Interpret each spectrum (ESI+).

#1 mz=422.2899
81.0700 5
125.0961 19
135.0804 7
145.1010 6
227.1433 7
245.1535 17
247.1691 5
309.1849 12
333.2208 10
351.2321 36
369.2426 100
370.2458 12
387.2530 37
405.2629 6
C24H40NO5+; most likely C24H36O5 as [M+NH4]+. No structure assigned. Class: Steroids and steroid derivatives. Observed at 284 s.
Assigned peaks: 81.0700 C6H9+ | 125.0961 C8H13O+ | 135.0804 C9H11O+ | 145.1010 C11H13+ | 227.1433 C16H19O+ loss of C8H21NO4 | 245.1535 C16H21O2+ loss of C8H19NO3 | 247.1691 C16H23O2+ loss of C8H17NO3 | 309.1849 C21H25O2+ loss of C3H15NO3 | 333.2208 C24H29O+ loss of H11NO4 | 351.2321 C24H31O2+ loss of H9NO3 | 369.2426 C24H33O3+ loss of 2 H2O + NH3 | 387.2530 C24H35O4+ loss of H2O + NH3 | 405.2629 C24H37O5+ loss of NH3

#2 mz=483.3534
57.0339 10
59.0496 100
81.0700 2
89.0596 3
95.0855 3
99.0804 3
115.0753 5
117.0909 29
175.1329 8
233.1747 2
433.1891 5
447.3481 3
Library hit: PPG (8); C24H50O9; [M+H]+; CC(O)COC(C)COC(C)COC(C)COC(C)COC(C)COC(C)COC(C)CO. Stereochemistry is not determined. Observed at 274 s.
Assigned peaks: 57.0339 C3H5O+ | 59.0496 C3H7O+ | 99.0804 C6H11O+ | 115.0753 C6H11O2+ | 117.0909 C6H13O2+ | 175.1329 C9H19O3+ | 233.1747 C12H25O4+

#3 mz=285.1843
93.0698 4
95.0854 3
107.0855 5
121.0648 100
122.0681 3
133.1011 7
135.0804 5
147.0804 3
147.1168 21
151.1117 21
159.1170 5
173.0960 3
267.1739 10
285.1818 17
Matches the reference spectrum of Androsta-1,4-Dien-3,17-Dione. Formula C19H24O2, ion [M+H]+, structure CC12CCC3C(CCC4=CC(=O)C=CC43C)C1CCC2=O. Observed at 282 s.
Assigned peaks: 93.0698 C7H9+ loss of C12H16O2 | 95.0854 C7H11+ loss of C12H14O2 | 107.0855 C8H11+ loss of C11H14O2 | 121.0648 C8H9O+ loss of C11H16O | 135.0804 C9H11O+ loss of C10H14O | 147.0804 C10H11O+ loss of C9H14O | 147.1168 C11H15+ loss of C8H10O2 | 151.1117 C10H15O+ loss of C9H10O | 159.1170 C12H15+ loss of C7H10O2 | 173.0960 C12H13O+ loss of C7H12O | 267.1739 C19H23O+ loss of H2O | 285.1818 precursor

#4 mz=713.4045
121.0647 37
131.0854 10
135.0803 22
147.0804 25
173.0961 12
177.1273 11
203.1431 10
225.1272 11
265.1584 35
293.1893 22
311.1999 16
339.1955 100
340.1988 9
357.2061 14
The ion is C44H57O8+. Observed at 263 s.
Assigned peaks: 121.0647 C8H9O+ | 131.0854 C10H11+ | 135.0803 C9H11O+ | 147.0804 C10H11O+ | 173.0961 C12H13O+ | 177.1273 C12H17O+ | 203.1431 C14H19O+ | 225.1272 C16H17O+ | 265.1584 C19H21O+ | 293.1893 C21H25O+ | 311.1999 C21H27O2+ | 339.1955 C22H27O3+ | 357.2061 C22H29O4+

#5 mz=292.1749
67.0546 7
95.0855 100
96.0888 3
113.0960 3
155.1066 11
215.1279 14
The ion is C13H26NO6+. Class: Carboxylic acids and derivatives. Observed at 267 s.
Assigned peaks: 67.0546 C5H7+ | 95.0855 C7H11+ loss of C6H15NO6 | 155.1066 C9H15O2+ loss of C4H11NO4 | 215.1279 C11H19O4+ loss of C2H7NO2

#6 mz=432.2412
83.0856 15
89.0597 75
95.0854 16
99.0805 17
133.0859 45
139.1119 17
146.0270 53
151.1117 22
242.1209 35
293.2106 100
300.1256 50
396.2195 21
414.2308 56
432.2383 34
C21H38NO6S+; most likely C21H37NO6S as [M+H]+. No structure assigned. Observed at 254 s.
Assigned peaks: 83.0856 C6H11+ | 95.0854 C7H11+ | 99.0805 C6H11O+ | 139.1119 C9H15O+ | 146.0270 C5H8NO2S+ | 151.1117 C10H15O+ | 242.1209 C12H20NO2S+ loss of C9H18O4 | 293.2106 C18H29O3+ loss of C3H9NO3S | 300.1256 C14H22NO4S+ loss of C7H16O2 | 396.2195 C21H34NO4S+ loss of 2 H2O | 414.2308 C21H36NO5S+ loss of H2O | 432.2383 precursor

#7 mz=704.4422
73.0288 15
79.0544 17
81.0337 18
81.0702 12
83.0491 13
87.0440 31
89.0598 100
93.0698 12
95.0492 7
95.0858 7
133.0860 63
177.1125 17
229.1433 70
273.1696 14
C32H66NO15+; most likely C32H62O15 as [M+NH4]+. No structure assigned. Observed at 266 s.
Possible structures for C32H62O15 [M+NH4]+ (probability): O=C(O)CCCCCCCCC(=O)OCCOCCOCCOCCOCCOCCOCCOCCOCCOCCOCCO (in silico) (0.11) | O=C(CCCCCCCCC(=O)OCCOCCOCCOCCOCCOCCO)OCCOCCOCCOCCOCCO (in silico) (0.03) | other (0.86)
Assigned peaks: 73.0288 C3H5O2+ | 79.0544 C6H7+ | 81.0337 C5H5O+ | 81.0702 C6H9+ | 83.0491 C5H7O+ | 87.0440 C4H7O2+ | 89.0598 C4H9O2+ | 93.0698 C7H9+ | 95.0492 C6H7O+ | 95.0858 C7H11+ | 177.1125 C8H17O4+ | 229.1433 C12H21O4+ | 273.1696 C14H25O5+

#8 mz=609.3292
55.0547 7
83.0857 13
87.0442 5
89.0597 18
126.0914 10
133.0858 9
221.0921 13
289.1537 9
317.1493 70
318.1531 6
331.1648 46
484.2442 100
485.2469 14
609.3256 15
C33H45N4O7+; most likely C33H44N4O7 as [M+H]+. No structure assigned. Observed at 279 s.
Assigned peaks: 55.0547 C4H7+ | 83.0857 C6H11+ | 87.0442 C4H7O2+ | 126.0914 C7H12NO+ | 221.0921 C11H13N2O3+ | 289.1537 C16H21N2O3+ | 317.1493 C17H21N2O4+ | 331.1648 C18H23N2O4+ | 484.2442 C26H34N3O6+ loss of C7H11NO | 609.3256 precursor

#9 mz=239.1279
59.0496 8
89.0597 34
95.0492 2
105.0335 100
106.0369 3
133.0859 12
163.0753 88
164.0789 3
C13H19O4+; most likely C13H18O4 as [M+H]+. No structure assigned. Observed at 250 s.
Possible structures for C13H18O4 [M+H]+ (probability): 2-[2-(2-methoxyethoxy)ethoxy]-1-phenylethanone, COCCOCCOCC(=O)c1ccccc1 (0.14) | 1-(2-hydroxypropoxy)propan-2-yl benzoate, CC(O)COCC(C)OC(=O)c1ccccc1 (0.09) | other (0.77)
Assigned peaks: 59.0496 C3H7O+ loss of C10H12O3 | 89.0597 C4H9O2+ loss of C9H10O2 | 105.0335 C7H5O+ loss of C6H14O3 | 163.0753 C10H11O2+ loss of C3H8O2

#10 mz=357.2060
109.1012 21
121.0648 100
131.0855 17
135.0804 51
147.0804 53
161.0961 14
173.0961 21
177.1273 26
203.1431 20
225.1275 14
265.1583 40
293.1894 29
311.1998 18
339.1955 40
C22H29O4+; most likely C22H28O4 as [M+H]+. No structure assigned. Observed at 263 s.
Possible structures for C22H28O4 [M+H]+ (probability): CC(C(=O)O)C1CCC2C3CCC4=CC(=O)C=CC4(C)C3C(=O)CC12C (0.08) | CC1CC2C3CCC4=CC(=O)C=CC4(C)C3CCC2(C)C1C(=O)C(=O)O (0.05) | CC(C(=O)O)C1CCC2C3CCC4=CC(=O)C=CC4(C)C3CC(=O)C12C (in silico) (0.05) | CC1CC2C3CCC4=CC(=O)C=CC4(C)C34OC4CC2(C)C1C(=O)CO (0.04) | other (0.78)
Assigned peaks: 109.1012 C8H13+ | 121.0648 C8H9O+ | 131.0855 C10H11+ | 135.0804 C9H11O+ | 147.0804 C10H11O+ | 161.0961 C11H13O+ loss of C11H16O3 | 173.0961 C12H13O+ loss of C10H16O3 | 177.1273 C12H17O+ loss of C10H12O3 | 203.1431 C14H19O+ loss of C8H10O3 | 225.1275 C16H17O+ loss of C6H12O3 | 265.1583 C19H21O+ loss of C3H8O3 | 293.1894 C21H25O+ loss of CH2O2 + H2O | 311.1998 C21H27O2+ loss of CH2O2 | 339.1955 C22H27O3+ loss of H2O

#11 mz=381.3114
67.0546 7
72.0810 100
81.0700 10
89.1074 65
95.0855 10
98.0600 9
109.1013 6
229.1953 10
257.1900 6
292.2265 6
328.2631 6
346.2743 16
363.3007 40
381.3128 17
C22H41N2O3+; most likely C22H40N2O3 as [M+H]+. No structure assigned. Observed at 264 s.
Possible structures for C22H40N2O3 [M+H]+ (probability): CCCCCC(O)C=CC1CCC(=O)C1CCCCC(=O)NCCCCN (in silico) (0.11) | other (0.89)
Assigned peaks: 67.0546 C5H7+ | 72.0810 C4H10N+ | 81.0700 C6H9+ | 89.1074 C4H13N2+ | 95.0855 C7H11+ | 98.0600 C5H8NO+ | 109.1013 C8H13+ | 292.2265 C18H30NO2+ loss of C4H11NO | 328.2631 C22H34NO+ loss of 2 H2O + NH3 | 346.2743 C22H36NO2+ loss of H2O + NH3 | 363.3007 C22H39N2O2+ loss of H2O | 381.3128 precursor

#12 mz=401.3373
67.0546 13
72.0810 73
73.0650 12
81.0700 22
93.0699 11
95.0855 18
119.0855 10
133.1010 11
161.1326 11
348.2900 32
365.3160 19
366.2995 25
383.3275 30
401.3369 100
C22H45N2O4+; most likely C22H44N2O4 as [M+H]+. No structure assigned. Observed at 278 s.
Assigned peaks: 67.0546 C5H7+ | 72.0810 C4H10N+ | 73.0650 C4H9O+ | 81.0700 C6H9+ | 93.0699 C7H9+ | 95.0855 C7H11+ | 119.0855 C9H11+ | 161.1326 C12H17+ | 348.2900 C22H38NO2+ loss of 2 H2O + NH3 | 365.3160 C22H41N2O2+ loss of 2 H2O | 366.2995 C22H40NO3+ loss of H2O + NH3 | 383.3275 C22H43N2O3+ loss of H2O | 401.3369 precursor

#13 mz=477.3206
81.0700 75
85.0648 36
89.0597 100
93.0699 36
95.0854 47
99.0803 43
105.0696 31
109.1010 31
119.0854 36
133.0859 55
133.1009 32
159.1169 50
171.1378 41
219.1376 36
The ion is C28H45O6+. Class: Prenol lipids. Observed at 286 s.
Assigned peaks: 81.0700 C6H9+ | 85.0648 C5H9O+ | 93.0699 C7H9+ | 95.0854 C7H11+ | 99.0803 C6H11O+ | 105.0696 C8H9+ | 109.1010 C8H13+ | 119.0854 C9H11+ | 159.1169 C12H15+ | 171.1378 C10H19O2+ | 219.1376 C14H19O2+

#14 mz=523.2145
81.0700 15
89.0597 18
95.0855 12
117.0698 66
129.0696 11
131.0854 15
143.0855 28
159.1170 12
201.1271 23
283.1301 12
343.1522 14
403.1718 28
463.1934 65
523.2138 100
C24H36NaO11+; most likely C24H36O11 as [M+Na]+. No structure assigned. Observed at 282 s.
Assigned peaks: 81.0700 C6H9+ | 89.0597 C4H9O2+ | 95.0855 C7H11+ | 117.0698 C9H9+ | 129.0696 C10H9+ | 131.0854 C10H11+ | 143.0855 C11H11+ | 159.1170 C12H15+ | 201.1271 C14H17O+ | 283.1301 C16H20NaO3+ | 343.1522 C18H24NaO5+ loss of C6H12O6 | 403.1718 C20H28NaO7+ loss of C4H8O4 | 463.1934 C22H32NaO9+ loss of C2H4O2 | 523.2138 precursor

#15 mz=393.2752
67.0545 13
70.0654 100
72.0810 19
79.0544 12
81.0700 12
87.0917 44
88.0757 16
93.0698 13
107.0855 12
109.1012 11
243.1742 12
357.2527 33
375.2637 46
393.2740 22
C22H37N2O4+; most likely C22H36N2O4 as [M+H]+. No structure assigned. Observed at 268 s.
Assigned peaks: 67.0545 C5H7+ | 70.0654 C4H8N+ | 72.0810 C4H10N+ | 79.0544 C6H7+ | 81.0700 C6H9+ | 87.0917 C4H11N2+ | 88.0757 C4H10NO+ | 93.0698 C7H9+ | 107.0855 C8H11+ | 109.1012 C8H13+ | 243.1742 C17H23O+ loss of C5H14N2O3 | 357.2527 C22H33N2O2+ loss of 2 H2O | 375.2637 C22H35N2O3+ loss of H2O | 393.2740 precursor

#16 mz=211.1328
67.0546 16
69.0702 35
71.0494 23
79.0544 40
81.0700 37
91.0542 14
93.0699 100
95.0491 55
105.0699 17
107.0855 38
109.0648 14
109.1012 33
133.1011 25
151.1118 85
The ion is C12H19O3+. Observed at 260 s.
Assigned peaks: 67.0546 C5H7+ loss of C7H12O3 | 69.0702 C5H9+ loss of C7H10O3 | 71.0494 C4H7O+ loss of C8H12O2 | 79.0544 C6H7+ loss of C6H12O3 | 81.0700 C6H9+ loss of C6H10O3 | 91.0542 C7H7+ loss of C5H12O3 | 93.0699 C7H9+ loss of C5H10O3 | 95.0491 C6H7O+ loss of C6H12O2 | 105.0699 C8H9+ loss of C4H10O3 | 107.0855 C8H11+ loss of C4H8O3 | 109.0648 C7H9O+ loss of C5H10O2 | 109.1012 C8H13+ loss of C4H6O3 | 151.1118 C10H15O+ loss of C2H4O2

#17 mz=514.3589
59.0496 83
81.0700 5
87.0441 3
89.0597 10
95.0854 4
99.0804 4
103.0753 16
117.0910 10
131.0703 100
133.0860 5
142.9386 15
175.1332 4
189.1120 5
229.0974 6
C24H52NO10+; most likely C24H48O10 as [M+NH4]+. No structure assigned. Observed at 274 s.
Possible structures for C24H48O10 [M+NH4]+ (probability): CC(O)COC(C)COC(C)COC(C)COC(C)COC(C)COC(C)COC(C)C(=O)O (in silico) (0.16) | CC(O)COC(C)COC(C)COC(C)C(=O)OC(C)COC(C)COC(C)COC(C)CO (0.08) | CC(O)COC(C)COC(C)COC(C)COC(C)COC(C)COC(C)COCCC(=O)O (0.04) | other (0.72)
Assigned peaks: 59.0496 C3H7O+ | 81.0700 C6H9+ | 89.0597 C4H9O2+ | 103.0753 C5H11O2+ | 117.0910 C6H13O2+ | 131.0703 C6H11O3+ | 189.1120 C9H17O4+

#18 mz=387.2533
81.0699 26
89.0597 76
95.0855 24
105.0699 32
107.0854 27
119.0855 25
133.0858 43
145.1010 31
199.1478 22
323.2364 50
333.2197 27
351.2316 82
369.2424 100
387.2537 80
The ion is C24H35O4+. Observed at 285 s.
Assigned peaks: 81.0699 C6H9+ | 95.0855 C7H11+ | 105.0699 C8H9+ | 107.0854 C8H11+ | 119.0855 C9H11+ | 145.1010 C11H13+ | 199.1478 C15H19+ loss of C9H16O4 | 323.2364 C23H31O+ loss of CH2O2 + H2O | 333.2197 C24H29O+ loss of 3 H2O | 351.2316 C24H31O2+ loss of 2 H2O | 369.2424 C24H33O3+ loss of H2O | 387.2537 precursor

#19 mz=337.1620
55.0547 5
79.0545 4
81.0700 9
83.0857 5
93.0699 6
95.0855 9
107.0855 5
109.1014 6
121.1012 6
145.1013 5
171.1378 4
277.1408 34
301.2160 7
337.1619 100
C16H26NaO6+; most likely C16H26O6 as [M+Na]+. No structure assigned. Observed at 289 s.
Assigned peaks: 55.0547 C4H7+ | 79.0545 C6H7+ | 81.0700 C6H9+ | 83.0857 C6H11+ | 93.0699 C7H9+ | 95.0855 C7H11+ | 107.0855 C8H11+ | 109.1014 C8H13+ | 121.1012 C9H13+ | 145.1013 C11H13+ loss of C5H13NaO6 | 171.1378 C10H19O2+ loss of C6H7NaO4 | 277.1408 C14H22NaO4+ loss of C2H4O2 | 337.1619 precursor

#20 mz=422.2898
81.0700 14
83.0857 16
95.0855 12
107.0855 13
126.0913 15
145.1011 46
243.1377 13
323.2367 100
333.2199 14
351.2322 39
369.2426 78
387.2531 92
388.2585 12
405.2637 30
The ion is C24H40NO5+. Class: Steroids and steroid derivatives. Observed at 252 s.
Assigned peaks: 81.0700 C6H9+ | 83.0857 C6H11+ | 95.0855 C7H11+ | 107.0855 C8H11+ | 145.1011 C11H13+ | 323.2367 C23H31O+ loss of CH9NO4 | 333.2199 C24H29O+ loss of H11NO4 | 351.2322 C24H31O2+ loss of H9NO3 | 369.2426 C24H33O3+ loss of 2 H2O + NH3 | 387.2531 C24H35O4+ loss of H2O + NH3 | 405.2637 C24H37O5+ loss of NH3

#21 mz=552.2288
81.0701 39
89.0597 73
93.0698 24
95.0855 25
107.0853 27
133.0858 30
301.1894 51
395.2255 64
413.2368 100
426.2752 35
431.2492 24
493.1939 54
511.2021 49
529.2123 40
Precursor ion composition C23H38NO14+; no structure assigned. Observed at 283 s.
Assigned peaks: 81.0701 C6H9+ | 89.0597 C4H9O2+ | 93.0698 C7H9+ | 95.0855 C7H11+ | 107.0853 C8H11+ | 395.2255 C18H35O9+ loss of C5H3NO5 | 493.1939 C21H33O13+ loss of C2H5NO | 511.2021 C21H35O14+ loss of C2H3N

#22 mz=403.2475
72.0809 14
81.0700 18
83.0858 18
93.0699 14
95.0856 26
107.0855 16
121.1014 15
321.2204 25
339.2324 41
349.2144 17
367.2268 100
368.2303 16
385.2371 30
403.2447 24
The ion is C24H35O5+. Class: Steroids and steroid derivatives. Observed at 278 s.
Assigned peaks: 81.0700 C6H9+ | 83.0858 C6H11+ | 93.0699 C7H9+ | 95.0856 C7H11+ | 107.0855 C8H11+ | 121.1014 C9H13+ | 321.2204 C23H29O+ loss of CH6O4 | 339.2324 C23H31O2+ loss of CH2O2 + H2O | 349.2144 C24H29O2+ loss of 3 H2O | 367.2268 C24H31O3+ loss of 2 H2O | 385.2371 C24H33O4+ loss of H2O | 403.2447 precursor

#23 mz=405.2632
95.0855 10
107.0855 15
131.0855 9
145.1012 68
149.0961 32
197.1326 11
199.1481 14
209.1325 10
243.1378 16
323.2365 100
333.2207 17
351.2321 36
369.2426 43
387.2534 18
The ion is C24H37O5+. Observed at 252 s.
Assigned peaks: 95.0855 C7H11+ | 107.0855 C8H11+ | 131.0855 C10H11+ | 145.1012 C11H13+ | 149.0961 C10H13O+ | 197.1326 C15H17+ | 199.1481 C15H19+ | 209.1325 C16H17+ loss of C8H20O5 | 243.1378 C16H19O2+ loss of C8H18O3 | 323.2365 C23H31O+ loss of CH6O4 | 333.2207 C24H29O+ loss of H8O4 | 351.2321 C24H31O2+ loss of 3 H2O | 369.2426 C24H33O3+ loss of 2 H2O | 387.2534 C24H35O4+ loss of H2O

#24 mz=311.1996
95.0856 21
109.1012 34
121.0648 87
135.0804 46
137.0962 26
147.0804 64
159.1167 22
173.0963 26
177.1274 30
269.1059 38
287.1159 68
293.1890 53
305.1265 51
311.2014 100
The ion is C21H27O2+. Class: Steroids and steroid derivatives. Possibly formed in the source. Observed at 263 s.
Assigned peaks: 95.0856 C7H11+ | 109.1012 C8H13+ | 121.0648 C8H9O+ loss of C13H18O | 135.0804 C9H11O+ loss of C12H16O | 137.0962 C9H13O+ loss of C12H14O | 147.0804 C10H11O+ loss of C11H16O | 159.1167 C12H15+ loss of C9H12O2 | 173.0963 C12H13O+ loss of C9H14O | 177.1274 C12H17O+ loss of C9H10O | 293.1890 C21H25O+ loss of H2O | 311.2014 precursor

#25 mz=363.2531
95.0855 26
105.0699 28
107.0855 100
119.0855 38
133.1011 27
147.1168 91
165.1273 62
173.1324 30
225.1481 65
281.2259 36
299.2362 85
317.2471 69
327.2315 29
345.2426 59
C22H35O4+; most likely C22H34O4 as [M+H]+. No structure assigned. Observed at 276 s.
Assigned peaks: 95.0855 C7H11+ | 105.0699 C8H9+ | 107.0855 C8H11+ | 119.0855 C9H11+ | 147.1168 C11H15+ | 165.1273 C11H17O+ loss of C11H18O3 | 173.1324 C13H17+ loss of C9H18O4 | 225.1481 C13H21O3+ loss of C9H14O | 281.2259 C21H29+ loss of CH6O4 | 299.2362 C21H31O+ loss of CH2O2 + H2O | 317.2471 C21H33O2+ loss of CH2O2 | 327.2315 C22H31O2+ loss of 2 H2O | 345.2426 C22H33O3+ loss of H2O

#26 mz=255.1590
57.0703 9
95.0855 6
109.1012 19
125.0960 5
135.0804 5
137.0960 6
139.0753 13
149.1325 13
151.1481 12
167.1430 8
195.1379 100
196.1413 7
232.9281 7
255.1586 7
C14H23O4+; most likely C14H22O4 as [M+H]+. No structure assigned. Observed at 279 s.
Assigned peaks: 57.0703 C4H9+ loss of C10H14O4 | 95.0855 C7H11+ loss of C7H12O4 | 109.1012 C8H13+ loss of C6H10O4 | 125.0960 C8H13O+ loss of C6H10O3 | 135.0804 C9H11O+ loss of C5H12O3 | 137.0960 C9H13O+ loss of C5H10O3 | 139.0753 C8H11O2+ loss of C6H12O2 | 149.1325 C11H17+ loss of C3H6O4 | 151.1481 C11H19+ loss of C3H4O4 | 167.1430 C11H19O+ loss of C3H4O3 | 195.1379 C12H19O2+ loss of C2H4O2 | 255.1586 precursor

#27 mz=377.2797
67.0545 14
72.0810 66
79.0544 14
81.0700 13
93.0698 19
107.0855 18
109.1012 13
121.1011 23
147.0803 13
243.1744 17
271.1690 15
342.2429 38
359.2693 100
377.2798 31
The ion is C22H37N2O3+. Observed at 276 s.
Assigned peaks: 67.0545 C5H7+ | 72.0810 C4H10N+ | 79.0544 C6H7+ | 81.0700 C6H9+ | 93.0698 C7H9+ | 107.0855 C8H11+ | 109.1012 C8H13+ | 121.1011 C9H13+ | 147.0803 C10H11O+ | 243.1744 C17H23O+ loss of C5H14N2O2 | 342.2429 C22H32NO2+ loss of H2O + NH3 | 359.2693 C22H35N2O2+ loss of H2O | 377.2798 precursor

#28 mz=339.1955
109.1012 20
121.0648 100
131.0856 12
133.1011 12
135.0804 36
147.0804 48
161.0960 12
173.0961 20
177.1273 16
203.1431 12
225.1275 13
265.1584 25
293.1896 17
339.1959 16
Level 3: related to the [M+H]+ ion of 17alpha-Ethinylestradiol-3-methylether, C#CC1(O)CCC2C3CCc4cc(OC)ccc4C3CCC21C, with +CO (+27.9949 Da). (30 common, 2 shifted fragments) Likely C22H26O3, observed as [M+H]+. The formula is firmer than the structure. Observed at 263 s.
Assigned peaks: 109.1012 C8H13+ | 121.0648 C8H9O+ | 131.0856 C10H11+ | 135.0804 C9H11O+ | 147.0804 C10H11O+ loss of C12H16O2 | 161.0960 C11H13O+ loss of C11H14O2 | 173.0961 C12H13O+ loss of C10H14O2 | 177.1273 C12H17O+ loss of C10H10O2 | 225.1275 C16H17O+ loss of C6H10O2 | 265.1584 C19H21O+ loss of C3H6O2 | 293.1896 C21H25O+ loss of CH2O2 | 339.1959 precursor

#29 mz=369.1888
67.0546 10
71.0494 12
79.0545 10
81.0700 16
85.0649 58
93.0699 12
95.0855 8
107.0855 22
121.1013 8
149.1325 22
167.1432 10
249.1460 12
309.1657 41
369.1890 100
C17H30NaO7+; most likely C17H30O7 as [M+Na]+. No structure assigned. Observed at 264 s.
Assigned peaks: 67.0546 C5H7+ | 71.0494 C4H7O+ | 79.0545 C6H7+ | 81.0700 C6H9+ | 85.0649 C5H9O+ | 93.0699 C7H9+ | 95.0855 C7H11+ | 107.0855 C8H11+ | 121.1013 C9H13+ | 149.1325 C11H17+ | 167.1432 C11H19O+ | 249.1460 C13H22NaO3+ loss of C4H8O4 | 309.1657 C15H26NaO5+ loss of C2H4O2 | 369.1890 precursor

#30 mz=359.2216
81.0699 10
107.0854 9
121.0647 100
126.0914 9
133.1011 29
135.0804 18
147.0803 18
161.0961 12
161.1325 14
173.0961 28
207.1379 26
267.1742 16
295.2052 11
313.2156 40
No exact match. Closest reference: Methandrostenolone, CC12C=CC(=O)C=C1CCC1C2CCC2(C)C1CCC2(C)O ([M+H]+ 301.2162), shifted by +58.0055 (+C2H2O2). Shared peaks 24, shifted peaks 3. Formula C22H30O4, [M+H]+. The scaffold is a hypothesis. Observed at 258 s.
Assigned peaks: 81.0699 C6H9+ | 107.0854 C8H11+ | 121.0647 C8H9O+ | 135.0804 C9H11O+ | 147.0803 C10H11O+ | 161.0961 C11H13O+ loss of C11H18O3 | 161.1325 C12H17+ loss of C10H14O4 | 173.0961 C12H13O+ loss of C10H18O3 | 207.1379 C13H19O2+ loss of C9H12O2

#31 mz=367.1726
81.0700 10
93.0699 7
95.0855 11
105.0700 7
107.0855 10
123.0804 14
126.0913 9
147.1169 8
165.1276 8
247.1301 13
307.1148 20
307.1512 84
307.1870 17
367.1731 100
C17H28NaO7+; most likely C17H28O7 as [M+Na]+. No structure assigned. Observed at 270 s.
Assigned peaks: 81.0700 C6H9+ | 93.0699 C7H9+ | 95.0855 C7H11+ | 105.0700 C8H9+ | 107.0855 C8H11+ | 123.0804 C8H11O+ | 147.1169 C11H15+ | 165.1276 C11H17O+ | 247.1301 C13H20NaO3+ loss of C4H8O4 | 307.1148 C14H20NaO6+ loss of C3H8O | 307.1512 C15H24NaO5+ loss of C2H4O2 | 367.1731 precursor

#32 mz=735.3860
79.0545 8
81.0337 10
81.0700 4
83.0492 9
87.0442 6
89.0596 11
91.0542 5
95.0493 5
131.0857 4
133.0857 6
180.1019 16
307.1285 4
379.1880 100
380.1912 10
C44H56NaO8+; most likely C22H28O4 as [2M+Na]+. No structure assigned. Class: Steroids and steroid derivatives. This ion alone may not settle the call. Observed at 263 s.
Assigned peaks: 79.0545 C6H7+ | 81.0337 C5H5O+ | 81.0700 C6H9+ | 83.0492 C5H7O+ | 87.0442 C4H7O2+ | 91.0542 C7H7+ | 95.0493 C6H7O+ | 131.0857 C10H11+ | 379.1880 C22H28NaO4+

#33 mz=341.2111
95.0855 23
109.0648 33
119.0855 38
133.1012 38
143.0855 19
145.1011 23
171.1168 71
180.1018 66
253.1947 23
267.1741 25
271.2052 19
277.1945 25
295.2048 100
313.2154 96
The ion is C22H29O3+. Class: Steroids and steroid derivatives. Observed at 273 s.
Assigned peaks: 95.0855 C7H11+ | 109.0648 C7H9O+ | 119.0855 C9H11+ | 143.0855 C11H11+ loss of C11H18O3 | 145.1011 C11H13+ loss of C11H16O3 | 171.1168 C13H15+ loss of C9H14O3 | 253.1947 C19H25+ loss of C3H4O3 | 267.1741 C19H23O+ loss of C3H6O2 | 271.2052 C19H27O+ loss of C3H2O2 | 277.1945 C21H25+ loss of CH2O2 + H2O | 295.2048 C21H27O+ loss of CH2O2 | 313.2154 C21H29O2+ loss of CO

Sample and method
Organism: Homo sapiens
Acquired on: Q Exactive
Study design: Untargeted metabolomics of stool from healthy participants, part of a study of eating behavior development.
Method: C18 RP-UHPLC, Q Exactive, positive mode
Extract: ethanol-water (9:1)
Material: stool
Clinical group: healthy
Study: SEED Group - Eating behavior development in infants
Keywords: Metabolomics
